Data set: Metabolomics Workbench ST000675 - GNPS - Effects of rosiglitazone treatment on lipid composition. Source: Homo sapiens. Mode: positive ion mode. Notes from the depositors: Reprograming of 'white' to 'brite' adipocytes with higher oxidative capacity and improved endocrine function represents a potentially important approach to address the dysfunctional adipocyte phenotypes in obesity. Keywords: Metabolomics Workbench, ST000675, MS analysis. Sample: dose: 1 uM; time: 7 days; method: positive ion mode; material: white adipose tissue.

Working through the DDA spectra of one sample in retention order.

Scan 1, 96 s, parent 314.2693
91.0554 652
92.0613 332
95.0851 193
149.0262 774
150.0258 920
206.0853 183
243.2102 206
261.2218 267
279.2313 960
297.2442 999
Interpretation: Likely formula C18H32O3 ([M+NH4]+, ion C18H36NO3+).
Peak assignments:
- m/z 91.0554 C7H7+
- m/z 95.0851 C7H11+
- m/z 243.2102 C18H27+ loss of H9NO3
- m/z 261.2218 C18H29O+ loss of 2 H2O + NH3
- m/z 279.2313 C18H31O2+ loss of H2O + NH3
- m/z 297.2442 C18H33O3+ loss of NH3

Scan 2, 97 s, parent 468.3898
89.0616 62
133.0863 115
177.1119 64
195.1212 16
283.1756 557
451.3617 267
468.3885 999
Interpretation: Likely formula C24H50O7 ([M+NH4]+, ion C24H54NO7+). Likely class: Organooxygen compounds.
Possible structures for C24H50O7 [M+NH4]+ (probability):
- Hexaethylene glycol monododecyl ether, CCCCCCCCCCCCOCCOCCOCCOCCOCCOCCO, p=45%
- CCCCCCCCCCC(C)OCCOCCOCCOCCOCCOCCO (in silico), p=4%
- CCCCCCCC(CCCC)OCCOCCOCCOCCOCCOCCO, p=3%
- none of these, p=48%
Peak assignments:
- m/z 283.1756 C12H27O7+
- m/z 451.3617 C24H51O7+ loss of NH3
- m/z 468.3885 C24H54NO7+ precursor

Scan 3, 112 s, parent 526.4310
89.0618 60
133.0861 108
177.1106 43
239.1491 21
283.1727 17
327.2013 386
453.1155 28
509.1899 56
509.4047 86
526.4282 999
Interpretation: Likely formula C27H56O8 ([M+NH4]+, ion C27H60NO8+). Likely class: Organooxygen compounds.
Peak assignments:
- m/z 239.1491 C10H23O6+
- m/z 327.2013 C14H31O8+
- m/z 509.4047 C27H57O8+ loss of NH3
- m/z 526.4282 C27H60NO8+ precursor

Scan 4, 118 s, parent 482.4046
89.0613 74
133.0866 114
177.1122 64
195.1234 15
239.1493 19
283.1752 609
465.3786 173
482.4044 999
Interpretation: Likely formula C25H52O7 ([M+NH4]+, ion C25H56NO7+). Likely class: Organooxygen compounds.
Possible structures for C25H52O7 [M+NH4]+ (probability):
- CCCCCCCCCCCCCOCCOCCOCCOCCOCCOCCO, p=22%
- CCCCCCCCCCCC(C)OCCOCCOCCOCCOCCOCCO (in silico), p=10%
- none of these, p=68%
Peak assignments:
- m/z 283.1752 C12H27O7+
- m/z 465.3786 C25H53O7+ loss of NH3
- m/z 482.4044 C25H56NO7+ precursor

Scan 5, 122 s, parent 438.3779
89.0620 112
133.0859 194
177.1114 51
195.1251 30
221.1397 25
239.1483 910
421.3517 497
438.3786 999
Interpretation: Likely formula C23H48O6 ([M+NH4]+, ion C23H52NO6+). Likely class: Organooxygen compounds.
Possible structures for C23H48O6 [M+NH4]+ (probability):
- 2-[2-[2-[2-(2-tridecoxyethoxy)ethoxy]ethoxy]ethoxy]ethanol, CCCCCCCCCCCCCOCCOCCOCCOCCOCCO, p=20%
- CCCCCCCCCCCC(C)OCCOCCOCCOCCOCCO (in silico), p=8%
- CC(C)CC(C)CCCC(C)CCOCCOCCOCCOCCOCCO, p=3%
- none of these, p=69%
Peak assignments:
- m/z 239.1483 C10H23O6+
- m/z 421.3517 C23H49O6+ loss of NH3
- m/z 438.3786 C23H52NO6+ precursor
